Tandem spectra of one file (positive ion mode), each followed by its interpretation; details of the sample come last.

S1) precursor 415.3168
84.0808 100 C5H10N+
219.1339 90 C9H19N2O4+ loss of C13H24O
201.1233 85 C9H17N2O3+
119.0855 29 C9H11+
102.0913 14 C5H12NO+
415.3170 12 precursor
397.3057 10 C22H41N2O4+ loss of H2O
165.1023 9 C9H13N2O+
154.0862 8 C8H12NO2+
100.0393 7 C4H6NO2+
Result: Tentative composition C22H43N2O5+. Retention time: 12.3 min.

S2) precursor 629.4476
201.1232 100 C9H17N2O3+
411.3217 36 C23H43N2O4+
219.1338 12 C9H19N2O4+
301.1392 9 C13H21N2O6+
412.3247 6
202.1266 4
Result: Likely formula C32H60N4O8 ([M+H]+, ion C32H61N4O8+). Likely class: Fatty Acyls. Retention time: 12.3 min.
Ranked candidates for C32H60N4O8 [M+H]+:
CC(C)CCCCCCCCCCC(=O)N(O)CCCCCNC(=O)CCC(=O)N(O)CCCCCNC(=O)CCC(=O)O (14%)
CCCCCCCCCCCCCC(=O)N(O)CCCCCNC(=O)CCC(=O)N(O)CCCCCNC(=O)CCC(=O)O (in silico) (5%)
something else (81%)

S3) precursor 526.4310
133.0860 100
89.0597 98
327.2011 52 C14H31O8+ loss of C13H29N
177.1122 23
283.1746 10 C12H27O7+
239.1491 7 C10H23O6+
328.2047 6
221.1388 5
Result: Likely formula C27H56O8 ([M+NH4]+, ion C27H60NO8+). Likely class: Organooxygen compounds. Retention time: 15.0 min.
Ranked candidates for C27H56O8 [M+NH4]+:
CCCCCCCCCCCCCOCCOCCOCCOCCOCCOCCOCCO (19%)
CCCCCCCCCCCC(C)OCCOCCOCCOCCOCCOCCOCCO (in silico) (10%)
something else (71%)

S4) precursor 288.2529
106.0862 100 C4H12NO2+ loss of C12H22O
88.0756 80 C4H10NO+
227.2003 36 C14H27O2+ loss of C2H7NO
288.2531 35 precursor
70.0652 6 C4H8N+
Result: [M+H]+, C16H33NO3, CCCCCCCCCCCC(=O)N(CCO)CCO, Lauryl diethanolamide [level 2] Chain isomers are possible. Class: Fatty Acyls. Retention time: 11.8 min.

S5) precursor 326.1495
280.1443 100 C17H18N3O+ loss of CH2O2
326.1494 47 precursor
213.0658 10 C12H9N2O2+ loss of C6H11NO
281.1477 8
Result: Likely formula C18H19N3O3 ([M+H]+, ion C18H20N3O3+). Retention time: 12.0 min.
Ranked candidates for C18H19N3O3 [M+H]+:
CC(C)CC(NC(=O)c1cc2c(cn1)[nH]c1ccccc12)C(=O)O (9%)
CCC(C)C(NC(=O)c1cc2c(cn1)[nH]c1ccccc12)C(=O)O (5%)
something else (86%)

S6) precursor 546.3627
326.2686 100 C19H36NO3+
182.1541 43 C11H20NO+
414.3212 25 C23H44NO5+ loss of C5H8O4
458.3117 18 C24H44NO7+ loss of C4H8O2
546.3651 16 precursor
440.3012 14 C24H42NO6+ loss of C4H10O3
327.2719 12
340.2841 9 C20H38NO3+
278.1751 9 C16H24NO3+
314.1954 9 C16H28NO5+
Result: Ion C28H52NO9+; neutral C28H51NO9, RDBE 4; structure open. Retention time: 10.7 min.

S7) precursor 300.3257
282.3152 100 C19H40N+ loss of H2O
300.3257 35 precursor
283.3185 12
Result: Likely formula C19H41NO ([M+H]+, ion C19H42NO+). Retention time: 11.1 min.
Ranked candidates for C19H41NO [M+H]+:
1-aminononadecan-2-ol, CCCCCCCCCCCCCCCCCC(O)CN (12%)
something else (88%)

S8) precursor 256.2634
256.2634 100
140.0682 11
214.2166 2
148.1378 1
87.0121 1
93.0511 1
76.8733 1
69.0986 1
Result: Unassigned. Retention time: 16.0 min.

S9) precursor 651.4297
651.4302 100 precursor
551.4141 44 C28H56N4NaO5+ loss of C4H4O3
451.3143 31 C23H44N2NaO5+
115.0867 25 C5H11N2O+
351.2988 13 C19H40N2NaO2+
423.2226 9
383.3268 8 C22H43N2O3+
552.4188 7
323.2054 6
365.3170 6
Result: Likely formula C32H60N4O8 ([M+Na]+, ion C32H60N4NaO8+). Likely class: Fatty Acyls. Retention time: 12.3 min.
Ranked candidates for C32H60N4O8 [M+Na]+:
CC(C)CCCCCCCCCCC(=O)N(O)CCCCCNC(=O)CCC(=O)N(O)CCCCCNC(=O)CCC(=O)O (22%)
CCCCCCCCCCCCCC(=O)N(O)CCCCCNC(=O)CCC(=O)N(O)CCCCCNC(=O)CCC(=O)O (in silico) (5%)
something else (73%)

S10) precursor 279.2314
279.2316 100 precursor
81.0699 62 C6H9+ loss of C12H22O2
95.0855 54 C7H11+ loss of C11H20O2
67.0543 27 C5H7+
109.1011 25 C8H13+ loss of C10H18O2
137.1325 23 C10H17+ loss of C8H14O2
123.1168 22 C9H15+ loss of C9H16O2
196.0652 15
173.1325 12
209.1535 9 C13H21O2+ loss of C5H10
Result: Ion formula C18H31O2+; adduct and structure open. Likely class: Fatty Acyls. Retention time: 12.7 min.

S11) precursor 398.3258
398.3264 100 precursor
158.0812 59 C7H12NO3+
70.0652 20 C4H8N+
380.3158 18 C23H42NO3+ loss of H2O
116.0706 18 C5H10NO2+
112.0757 11 C6H10NO+
71.0492 11 C4H7O+
201.1234 10
84.0807 5 C5H10N+
382.3318 5
Result: Tentative composition C23H44NO4+. Likely class: Carboxylic acids and derivatives. Retention time: 10.9 min.

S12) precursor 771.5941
201.1234 100 C9H17N2O3+
319.2336 64
453.3690 44 C26H49N2O4+
401.2395 40 C18H33N4O6+
771.5944 15 precursor
84.0808 11
183.1129 8 C9H15N2O2+
454.3726 5
571.4790 5
202.1269 5
Result: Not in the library, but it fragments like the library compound (CCCCCCCCCCCCCC(=O)N(O)CCCCCNC(=O)CCC(=O)N(O)CCCCCNC(=O)CCC(=O)N(O)CCCCCN) offset by +42.0470 = +C3H6. Likely C40H78N6O8, observed as [M+H]+. Probably C3H6 more (longer chain); the site is not known. Treat the relationship as a lead only. Retention time: 10.6 min.

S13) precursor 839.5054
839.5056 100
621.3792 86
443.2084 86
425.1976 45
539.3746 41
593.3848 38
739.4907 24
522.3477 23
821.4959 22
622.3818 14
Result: Unknown. Retention time: 11.4 min.

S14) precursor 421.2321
421.2325 100 precursor
321.1430 29 C12H27NaO6P+ loss of C6H12O
146.9816 14 C2H5NaO4P+
221.0545 6 C6H15NaO5P+
322.1469 3
376.2586 2
203.0440 2 C6H13NaO4P+
Result: Likely formula C18H39O7P ([M+Na]+, ion C18H39NaO7P+). Likely class: Organic phosphoric acids and derivatives. Retention time: 17.5 min.

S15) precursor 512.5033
512.5038 100 precursor
256.2633 36 C16H34NO+
283.2630 29 C18H35O2+
89.0596 4
228.2323 3 C14H30NO+
257.2669 2
311.2947 2 C20H39O2+
284.2669 2
274.2740 2 C16H36NO2+
Result: Ion formula C32H66NO3+; adduct and structure open. Likely class: Fatty Acyls. Retention time: 14.7 min.

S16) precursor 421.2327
421.2328 100 precursor
321.1434 34 C12H27NaO6P+ loss of C6H12O
146.9818 16 C2H5NaO4P+
221.0549 7 C6H15NaO5P+
203.0442 3 C6H13NaO4P+
322.1468 2
Result: Likely formula C18H39O7P ([M+Na]+, ion C18H39NaO7P+). Likely class: Organic phosphoric acids and derivatives. Retention time: 13.1 min.
Ranked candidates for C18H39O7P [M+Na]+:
Tri(butoxyethyl)phosphate, CCCCOCCOP(=O)(OCCOCCCC)OCCOCCCC (10%)
something else (90%)

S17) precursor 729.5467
201.1232 100 C9H17N2O3+
319.2335 57
401.2393 44 C18H33N4O6+
411.3218 42 C23H43N2O4+
729.5475 19 precursor
84.0807 11
425.3375 10
305.2178 9
183.1127 8 C9H15N2O2+
202.1266 5
Result: C37H72N6O8, [M+H]+, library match (level 2). SMILES CCCCCCCCCCCCCC(=O)N(O)CCCCCNC(=O)CCC(=O)N(O)CCCCCNC(=O)CCC(=O)N(O)CCCCCN Chain, branch and double-bond positions are not determined. Retention time: 10.4 min.

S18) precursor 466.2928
325.2732 100 C20H37O3+ loss of C2H8NO4P
385.1786 15
326.2769 13
62.0603 10 C2H8NO+
294.2795 9 C19H36NO+ loss of C3H9O6P
251.2374 6 C17H31O+
155.0104 5 C3H8O5P+
Result: [M+H]+ of LPE 17:1, C22H44NO7P (rule-based lipid annotation). Double-bond position and branching are not determined. Retention time: 12.9 min.

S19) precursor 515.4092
209.1535 100 C13H21O2+
191.1428 74 C13H19O+
173.1324 48 C13H17+
95.0854 45 C7H11+
107.0855 37 C8H11+
135.1167 33 C10H15+
121.1011 31 C9H13+
147.1168 30 C11H15+
133.1011 28 C10H13+
161.1323 24 C12H17+
Result: Ion formula C33H55O4+; adduct and structure open. Retention time: 10.7 min.

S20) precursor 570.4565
89.0597 100 C4H9O2+
133.0860 85 C6H13O3+
371.2274 26 C16H35O9+ loss of C13H29N
177.1121 22 C8H17O4+
283.1752 4 C12H27O7+
327.2010 4 C14H31O8+
372.2306 4
Result: Likely formula C29H60O9 ([M+NH4]+, ion C29H64NO9+). Likely class: Organooxygen compounds. Retention time: 14.9 min.
Ranked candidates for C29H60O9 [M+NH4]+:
CCCCCCCCCCCC(C)OCCOCCOCCOCCOCCOCCOCCOCCO (26%)
CCCCCCCCCCCCCOCCOCCOCCOCCOCCOCCOCCOCCO (14%)
CCCCCCCCCCC(CC)OCCOCCOCCOCCOCCOCCOCCOCCO (in silico) (4%)
CCCCCCC(CCCCCC)OCCOCCOCCOCCOCCOCCOCCOCCO (in silico) (3%)
something else (53%)

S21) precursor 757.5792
201.1235 100 C9H17N2O3+
319.2337 50
401.2397 36 C18H33N4O6+
439.3534 33 C25H47N2O4+
84.0808 14
757.5794 13 precursor
305.2181 12
183.1129 7 C9H15N2O2+
453.3692 6
440.3568 6
Result: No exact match. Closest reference: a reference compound, CCCCCCCCCCCCCC(=O)N(O)CCCCCNC(=O)CCC(=O)N(O)CCCCCNC(=O)CCC(=O)N(O)CCCCCN ([M+H]+ 729.5484), shifted by +28.0313 (+C2H4). Likely C39H76N6O8, observed as [M+H]+. Reads as C2H4 more (chain two carbons longer, or two methyls). The link is tentative. Retention time: 10.6 min.

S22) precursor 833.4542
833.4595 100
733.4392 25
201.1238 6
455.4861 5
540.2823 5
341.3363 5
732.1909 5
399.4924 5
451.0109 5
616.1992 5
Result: Unassigned. Retention time: 10.4 min.

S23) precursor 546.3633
326.2682 100 C19H36NO3+
182.1540 26 C11H20NO+
414.3215 21 C23H44NO5+ loss of C5H8O4
95.0855 18 C7H11+
546.3641 17 precursor
458.3114 17 C24H44NO7+ loss of C4H8O2
440.3009 14 C24H42NO6+ loss of C4H10O3
308.2580 10 C19H34NO2+
327.2720 10
422.2901 9
Result: Ion C28H52NO9+; neutral C28H51NO9, RDBE 4; structure open. Retention time: 10.4 min.

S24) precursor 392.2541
308.1967 100 C16H26N3O3+ loss of C5H8O
374.2435 52 C21H32N3O3+ loss of H2O
392.2541 27 precursor
57.0702 8 C4H9+
309.2003 8
375.2467 6
207.1129 5 C11H15N2O2+ loss of C10H19NO2
Result: Likely formula C21H33N3O4 ([M+H]+, ion C21H34N3O4+). Retention time: 12.3 min.
Ranked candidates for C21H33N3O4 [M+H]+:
CC(C)(C)C(=O)Nc1cc(NC(=O)C(C)(C)C)c(O)c(NC(=O)C(C)(C)C)c1 (in silico) (19%)
something else (81%)

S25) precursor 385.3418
385.3423 100 precursor
70.0652 42 C4H8N+
112.0757 28 C6H10NO+
368.3159 16 C22H42NO3+ loss of NH3
130.0864 16 C6H12NO2+
308.2946 5 C20H38NO+ loss of C2H7NO2
147.1127 3 C6H15N2O2+
369.3189 2
322.3101 2 C21H40NO+ loss of CH5NO2
84.0809 2 C5H10N+
Result: Ion formula C22H45N2O3+; adduct and structure open. Retention time: 10.5 min.

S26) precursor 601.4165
201.1233 100 C9H17N2O3+
383.2901 43 C21H39N2O4+
219.1339 13 C9H19N2O4+
301.1390 8 C13H21N2O6+
202.1268 5
384.2934 5
84.0808 5 C5H10N+
Result: Likely formula C30H56N4O8 ([M+H]+, ion C30H57N4O8+). Likely class: Fatty Acyls. Retention time: 11.3 min.
Ranked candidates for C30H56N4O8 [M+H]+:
tenacibactin H, CC(C)CCCCCCCCC(=O)N(O)CCCCCNC(=O)CCC(=O)N(O)CCCCCNC(=O)CCC(=O)O (9%)
CCCCCCCCCCCC(=O)N(O)CCCCCNC(=O)CCC(=O)N(O)CCCCCNC(=O)CCC(=O)O (in silico) (3%)
something else (88%)

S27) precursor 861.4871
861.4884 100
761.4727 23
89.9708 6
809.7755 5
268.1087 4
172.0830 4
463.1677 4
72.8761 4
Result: No confident match or formula. Retention time: 11.2 min.

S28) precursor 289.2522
289.2524 100 precursor
271.2419 10 C20H31+ loss of H2O
163.1482 7 C12H19+ loss of C8H14O
95.0855 7 C7H11+ loss of C13H22O
109.1012 7 C8H13+ loss of C12H20O
121.1012 6 C9H13+ loss of C11H20O
123.1168 6 C9H15+ loss of C11H18O
135.1167 5 C10H15+ loss of C10H18O
149.1324 4 C11H17+ loss of C9H16O
215.1794 4 C16H23+ loss of C4H10O
Result: Ion formula C20H33O+; adduct and structure open. Likely class: Prenol lipids. Retention time: 13.2 min.

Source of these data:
Organism: Micromonospora chokoriensis
Acquired on: Q Exactive
This injection: extract: Bligh and Dyer extraction, lower layer, methanol reconstituted; medium: A1 agar; method: Q Exactive
Study: Micromonospora DesFerrioxamines
Repository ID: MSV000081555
